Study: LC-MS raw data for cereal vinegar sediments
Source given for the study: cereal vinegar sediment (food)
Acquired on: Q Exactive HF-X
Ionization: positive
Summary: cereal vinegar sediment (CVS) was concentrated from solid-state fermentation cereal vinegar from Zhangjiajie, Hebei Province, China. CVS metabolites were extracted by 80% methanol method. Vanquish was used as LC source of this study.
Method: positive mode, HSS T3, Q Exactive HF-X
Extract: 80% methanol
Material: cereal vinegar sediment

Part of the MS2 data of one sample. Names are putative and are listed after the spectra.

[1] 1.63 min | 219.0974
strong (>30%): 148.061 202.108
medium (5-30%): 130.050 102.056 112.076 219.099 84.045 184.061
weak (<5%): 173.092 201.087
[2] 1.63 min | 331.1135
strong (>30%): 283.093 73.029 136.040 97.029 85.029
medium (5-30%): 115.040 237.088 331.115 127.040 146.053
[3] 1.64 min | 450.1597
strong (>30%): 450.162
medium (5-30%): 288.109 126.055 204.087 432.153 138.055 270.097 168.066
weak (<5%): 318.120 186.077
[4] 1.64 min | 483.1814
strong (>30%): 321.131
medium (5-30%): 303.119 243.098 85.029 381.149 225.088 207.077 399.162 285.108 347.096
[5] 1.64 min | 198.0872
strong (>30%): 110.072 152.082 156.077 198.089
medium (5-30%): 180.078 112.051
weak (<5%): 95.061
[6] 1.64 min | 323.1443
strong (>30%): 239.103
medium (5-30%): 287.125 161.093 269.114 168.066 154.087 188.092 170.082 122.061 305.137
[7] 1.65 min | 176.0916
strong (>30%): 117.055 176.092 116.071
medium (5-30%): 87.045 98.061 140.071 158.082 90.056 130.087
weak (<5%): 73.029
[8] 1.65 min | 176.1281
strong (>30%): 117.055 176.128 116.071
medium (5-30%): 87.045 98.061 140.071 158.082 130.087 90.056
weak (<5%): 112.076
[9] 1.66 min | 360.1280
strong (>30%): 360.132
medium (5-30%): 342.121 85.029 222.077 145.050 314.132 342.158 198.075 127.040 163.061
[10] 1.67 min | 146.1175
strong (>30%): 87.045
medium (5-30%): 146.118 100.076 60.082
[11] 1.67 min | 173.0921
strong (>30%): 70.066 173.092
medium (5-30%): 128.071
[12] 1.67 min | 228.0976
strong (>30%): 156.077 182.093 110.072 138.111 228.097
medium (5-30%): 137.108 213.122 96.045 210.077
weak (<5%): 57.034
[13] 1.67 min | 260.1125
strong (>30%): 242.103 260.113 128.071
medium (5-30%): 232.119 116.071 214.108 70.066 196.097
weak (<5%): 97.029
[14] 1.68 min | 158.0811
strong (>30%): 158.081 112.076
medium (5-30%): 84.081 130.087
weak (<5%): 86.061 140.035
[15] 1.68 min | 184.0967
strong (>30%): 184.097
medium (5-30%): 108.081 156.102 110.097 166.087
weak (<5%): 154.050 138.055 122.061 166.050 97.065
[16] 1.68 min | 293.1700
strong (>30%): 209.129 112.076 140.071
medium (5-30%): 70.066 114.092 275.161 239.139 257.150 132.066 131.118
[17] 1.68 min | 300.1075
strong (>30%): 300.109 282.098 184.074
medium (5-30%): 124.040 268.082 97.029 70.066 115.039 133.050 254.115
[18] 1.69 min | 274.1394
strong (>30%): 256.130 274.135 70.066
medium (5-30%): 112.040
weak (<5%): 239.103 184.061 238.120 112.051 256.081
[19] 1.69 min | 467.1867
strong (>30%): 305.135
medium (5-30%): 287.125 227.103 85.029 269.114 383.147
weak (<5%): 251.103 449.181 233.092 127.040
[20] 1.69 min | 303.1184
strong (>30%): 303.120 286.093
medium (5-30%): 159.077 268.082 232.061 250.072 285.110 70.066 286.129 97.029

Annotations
1 (219.0974): Likely formula C8H14N2O5 ([M+H]+, ion C8H15N2O5+).
Chance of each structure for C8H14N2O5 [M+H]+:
  0.11 Alanine glutamate, CC(N)C(=O)NC(CCC(=O)O)C(=O)O
  0.89 not listed
Peak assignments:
  84.045 = C4H6NO+
  102.056 = C4H8NO2+
  112.076 = C6H10NO+
  130.050 = C5H8NO3+
  148.061 = C5H10NO4+
  173.092 = C7H13N2O3+
  184.061 = C8H10NO4+
  201.087 = C8H13N2O4+
  219.099 = C8H15N2O5+ (precursor)
2 (331.1135): Best ion formula, uncertain: C13H19N2O8+. Another ion of the same compound would help confirm this. Confidence 0.77.
Peak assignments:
  73.029 = C3H5O2+
  85.029 = C4H5O2+
  97.029 = C5H5O2+
  115.040 = C5H7O3+
  127.040 = C6H7O3+
  136.040 = C7H6NO2+
  237.088 = C11H13N2O4+
  283.093 = C12H15N2O6+
  331.115 = C13H19N2O8+ (precursor)
3 (450.1597): Best ion formula, uncertain: C18H28NO12+. Another ion of the same compound would help confirm this.
Peak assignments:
  126.055 = C6H8NO2+
  138.055 = C7H8NO2+
  168.066 = C8H10NO3+
  186.077 = C8H12NO4+
  204.087 = C8H14NO5+
  288.109 = C12H18NO7+
  318.120 = C13H20NO8+
  432.153 = C18H26NO11+
  450.162 = C18H28NO12+ (precursor)
4 (483.1814): Likely formula C18H30N2O13 ([M+H]+, ion C18H31N2O13+).
Peak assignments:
  85.029 = C4H5O2+
  207.077 = C10H11N2O3+
  225.088 = C10H13N2O4+
  243.098 = C10H15N2O5+
  303.119 = C12H19N2O7+
  321.131 = C12H21N2O8+
  347.096 = C9H19N2O12+
  399.162 = C14H27N2O11+
5 (198.0872): Neutral formula C8H11N3O3 ([M+H]+); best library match N-Acetylhistidine, SMILES c1ncc(CC(NC(C)=O)C(=O)O)[nH]1.
Peak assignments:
  95.061 = C5H7N2+
  110.072 = C5H8N3+ histidine immonium
  152.082 = C7H10N3O+
  156.077 = C6H10N3O2+
  180.078 = C8H10N3O2+
  198.089 = C8H12N3O3+ (precursor)
6 (323.1443): Likely formula C12H22N2O8 ([M+H]+, ion C12H23N2O8+). Likely class: Carboxylic acids and derivatives. Confidence 0.97.
Peak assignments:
  122.061 = C7H8NO+
  154.087 = C8H12NO2+
  161.093 = C6H13N2O3+
  168.066 = C8H10NO3+
  170.082 = C8H12NO3+
  188.092 = C8H14NO4+
  239.103 = C11H15N2O4+
  269.114 = C12H17N2O5+
  287.125 = C12H19N2O6+
7 (176.0916): Likely formula C7H13NO4 ([M+H]+, ion C7H14NO4+). Confidence 0.98.
Chance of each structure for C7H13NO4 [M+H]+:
  0.27 Spermidic acid, O=C(O)CCCNCCC(=O)O
  0.11 CC(CC(=O)O)NC(C)C(=O)O
  0.62 not listed
Peak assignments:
  87.045 = C4H7O2+
  90.056 = C3H8NO2+
  98.061 = C5H8NO+
  116.071 = C5H10NO2+
  117.055 = C5H9O3+
  130.087 = C6H12NO2+
  140.071 = C7H10NO2+
  158.082 = C7H12NO3+
  176.092 = C7H14NO4+ (precursor)
8 (176.1281): Composition C8H18NO3+; not identified further. Confidence 1.00.
Peak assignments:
  87.045 = C4H7O2+
  90.056 = C3H8NO2+
  98.061 = C5H8NO+
  112.076 = C6H10NO+
  116.071 = C5H10NO2+
  117.055 = C5H9O3+
  130.087 = C6H12NO2+
  176.128 = C8H18NO3+ (precursor)
9 (360.1280): Best ion formula, uncertain: C15H22NO9+. Confidence 0.56.
Peak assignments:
  85.029 = C4H5O2+
  127.040 = C6H7O3+
  145.050 = C6H9O4+
  163.061 = C6H11O5+
  222.077 = C11H12NO4+
  342.121 = C15H20NO8+
  360.132 = C15H22NO9+ (precursor)
10 (146.1175): Composition C7H16NO2+; not identified further. Likely class: Carboxylic acids and derivatives. Confidence 1.00.
Peak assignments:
  60.082 = C3H10N+
  87.045 = C4H7O2+
  100.076 = C5H10NO+
  146.118 = C7H16NO2+ (precursor)
11 (173.0921): Composition C7H13N2O3+; not identified further. Likely class: Carboxylic acids and derivatives.
Peak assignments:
  70.066 = C4H8N+
  128.071 = C6H10NO2+
  173.092 = C7H13N2O3+ (precursor)
12 (228.0976): Composition C9H14N3O4+; not identified further. Likely class: Carboxylic acids and derivatives. Confidence 1.00.
Peak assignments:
  57.034 = C3H5O+
  96.045 = C5H6NO+
  110.072 = C5H8N3+
  137.108 = C8H13N2+
  156.077 = C6H10N3O2+
  182.093 = C8H12N3O2+
  228.097 = C9H14N3O4+ (precursor)
13 (260.1125): Composition C11H18NO6+; not identified further. Confidence 1.00.
Peak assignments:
  70.066 = C4H8N+
  116.071 = C5H10NO2+
  128.071 = C6H10NO2+
  196.097 = C10H14NO3+
  214.108 = C10H16NO4+
  232.119 = C10H18NO5+
  242.103 = C11H16NO5+
  260.113 = C11H18NO6+ (precursor)
14 (158.0811): Composition C7H12NO3+; not identified further. Confidence 1.00.
Peak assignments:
  84.081 = C5H10N+
  86.061 = C4H8NO+
  112.076 = C6H10NO+
  130.087 = C6H12NO2+
  158.081 = C7H12NO3+ (precursor)
15 (184.0967): Composition C9H14NO3+; not identified further.
Peak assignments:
  97.065 = C6H9O+
  108.081 = C7H10N+
  110.097 = C7H12N+
  122.061 = C7H8NO+
  138.055 = C7H8NO2+
  154.050 = C7H8NO3+
  156.102 = C8H14NO2+
  166.087 = C9H12NO2+
  184.097 = C9H14NO3+ (precursor)
16 (293.1700): Likely formula C12H24N2O6 ([M+H]+, ion C12H25N2O6+).
Peak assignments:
  70.066 = C4H8N+
  112.076 = C6H10NO+
  114.092 = C6H12NO+
  131.118 = C6H15N2O+
  132.066 = C5H10NO3+
  140.071 = C7H10NO2+
  209.129 = C11H17N2O2+
  239.139 = C12H19N2O3+
  257.150 = C12H21N2O4+
  275.161 = C12H23N2O5+
17 (300.1075): Formula only (level 4): ion C13H18NO7+; adduct uncertain.
Peak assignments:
  70.066 = C4H8N+
  97.029 = C5H5O2+
  115.039 = C5H7O3+
  124.040 = C6H6NO2+
  133.050 = C5H9O4+
  184.074 = C9H12O4+•
  268.082 = C12H14NO6+
  282.098 = C13H16NO6+
  300.109 = C13H18NO7+ (precursor)
18 (274.1394): Composition C11H20N3O5+; not identified further. Confidence 0.99.
Peak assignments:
  70.066 = C4H8N+
  112.040 = C5H6NO2+
  184.061 = C8H10NO4+
  239.103 = C11H15N2O4+
  256.130 = C11H18N3O4+
19 (467.1867): Composition C18H31N2O12+; not identified further. Confidence 1.00.
Peak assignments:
  85.029 = C4H5O2+
  227.103 = C10H15N2O4+
  251.103 = C12H15N2O4+
  269.114 = C12H17N2O5+
  287.125 = C12H19N2O6+
  305.135 = C12H21N2O7+
  383.147 = C17H23N2O8+
20 (303.1184): Composition C12H19N2O7+; not identified further.
Peak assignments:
  70.066 = C4H8N+
  97.029 = C5H5O2+
  159.077 = C6H11N2O3+
  232.061 = C12H10NO4+
  250.072 = C12H12NO5+
  285.110 = C12H17N2O6+
  286.093 = C12H16NO7+
  303.120 = C12H19N2O7+ (precursor)
